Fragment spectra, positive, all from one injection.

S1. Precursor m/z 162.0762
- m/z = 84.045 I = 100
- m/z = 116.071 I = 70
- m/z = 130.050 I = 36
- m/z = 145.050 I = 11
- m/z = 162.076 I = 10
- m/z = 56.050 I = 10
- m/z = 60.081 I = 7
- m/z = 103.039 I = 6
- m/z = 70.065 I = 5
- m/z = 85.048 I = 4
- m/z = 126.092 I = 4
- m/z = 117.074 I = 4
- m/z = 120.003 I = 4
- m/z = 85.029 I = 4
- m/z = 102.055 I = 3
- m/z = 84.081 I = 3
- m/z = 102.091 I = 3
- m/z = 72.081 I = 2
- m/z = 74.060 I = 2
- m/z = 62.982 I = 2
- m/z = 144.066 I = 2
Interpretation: Glutamic acid gamma methyl ester, C6H11NO4, [M+H]+, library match (level 2). SMILES COC(=O)CCC(N)C(=O)O. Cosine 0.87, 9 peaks. Retention 0.3 min.
Peaks: 162.076 C6H12NO4+ (precursor); 145.050 C6H9O4+ (NH3 lost); 144.066 C6H10NO3+ (H2O lost); 130.050 C5H8NO3+ (CH4O lost); 116.071 C5H10NO2+ (CH2O2 lost); 103.039 C4H7O3+ (C2H5NO lost); 102.055 C4H8NO2+ (piece *CCC(N)C(=O)O); 85.029 C4H5O2+ (C2H7NO2 lost); 84.045 C4H6NO+ (C2H6O3 lost); 56.050 C3H6N+ (C3H6O4 lost)

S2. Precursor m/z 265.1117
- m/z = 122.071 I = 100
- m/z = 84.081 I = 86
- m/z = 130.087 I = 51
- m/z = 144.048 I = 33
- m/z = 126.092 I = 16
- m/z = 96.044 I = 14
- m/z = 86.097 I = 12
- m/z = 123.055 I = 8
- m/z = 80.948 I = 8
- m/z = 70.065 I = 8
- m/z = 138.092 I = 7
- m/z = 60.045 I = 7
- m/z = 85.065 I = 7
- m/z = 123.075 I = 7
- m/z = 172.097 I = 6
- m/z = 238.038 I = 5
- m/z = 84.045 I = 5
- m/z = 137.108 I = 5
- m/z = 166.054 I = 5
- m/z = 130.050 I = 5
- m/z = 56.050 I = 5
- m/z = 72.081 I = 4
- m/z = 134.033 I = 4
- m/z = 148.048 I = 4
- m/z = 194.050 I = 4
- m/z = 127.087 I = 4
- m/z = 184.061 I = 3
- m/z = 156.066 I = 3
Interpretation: Ion formula C12H17N4OS+; adduct and structure open. Retention 0.3 min.
Peaks: 144.048 C6H10NOS+ (C6H7N3 lost); 138.092 C8H12NO+ (C4H5N3S lost); 137.108 C8H13N2+ (C4H4N2OS lost); 126.092 C7H12NO+ (C5H5N3S lost); 123.055 C6H7N2O+ (C6H10N2S lost); 122.071 C6H8N3+ (C6H9NOS lost); 96.044 C5H6NO+ (C7H11N3S lost); 86.097 C5H12N+ (C7H5N3OS lost); 85.065 C5H9O+ (C7H8N4S lost); 84.081 C5H10N+ (C7H7N3OS lost); 84.045 C4H6NO+ (C8H11N3S lost); 72.081 C4H10N+ (C8H7N3OS lost); 70.065 C4H8N+ (C8H9N3OS lost); 60.045 C2H6NO+; 56.050 C3H6N+

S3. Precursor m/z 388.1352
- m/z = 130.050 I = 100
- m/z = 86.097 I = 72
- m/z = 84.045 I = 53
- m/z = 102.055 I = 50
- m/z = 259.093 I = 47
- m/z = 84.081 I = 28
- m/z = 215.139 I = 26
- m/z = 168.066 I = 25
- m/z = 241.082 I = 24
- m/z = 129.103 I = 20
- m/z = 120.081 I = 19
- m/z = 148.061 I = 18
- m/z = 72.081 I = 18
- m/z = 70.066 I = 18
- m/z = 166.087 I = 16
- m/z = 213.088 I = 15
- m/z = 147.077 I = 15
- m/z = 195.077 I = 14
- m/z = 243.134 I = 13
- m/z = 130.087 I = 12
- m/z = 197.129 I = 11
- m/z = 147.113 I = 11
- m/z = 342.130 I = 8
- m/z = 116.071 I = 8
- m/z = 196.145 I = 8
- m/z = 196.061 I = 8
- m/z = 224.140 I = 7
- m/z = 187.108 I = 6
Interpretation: Best ion formula, uncertain: C15H22N3O9+. Retention 0.5 min.
Peaks: 342.130 C14H20N3O7+ (CH2O2 lost); 259.093 C10H15N2O6+ (C5H7NO3 lost); 243.134 C11H19N2O4+ (C4H3NO5 lost); 241.082 C10H13N2O5+ (C5H9NO4 lost); 224.140 C11H18N3O2+ (C4H4O7 lost); 215.139 C10H19N2O3+ (C5H3NO6 lost); 213.088 C9H13N2O4+ (C6H9NO5 lost); 197.129 C10H17N2O2+ (C5H5NO7 lost); 196.145 C10H18N3O+ (C5H4O8 lost); 196.061 C9H10NO4+ (C6H12N2O5 lost); 195.077 C9H11N2O3+ (C6H11NO6 lost); 187.108 C8H15N2O3+; 168.066 C8H10NO3+; 166.087 C9H12NO2+; 148.061 C5H10NO4+; 147.113 C6H15N2O2+; 147.077 C5H11N2O3+; 130.087 C6H12NO2+; 130.050 C5H8NO3+; 129.103 C6H13N2O+; 120.081 C8H10N+; 116.071 C5H10NO2+; 102.055 C4H8NO2+; 86.097 C5H12N+; 84.081 C5H10N+; 84.045 C4H6NO+; 72.081 C4H10N+; 70.066 C4H8N+

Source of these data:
Sample origin: Mus musculus
Acquired on: Q Exactive
Material: feces
Treatment: mono-colonized with Closhidium histolytica
Study: Mono-Colonized GF Reporter Mice
Repository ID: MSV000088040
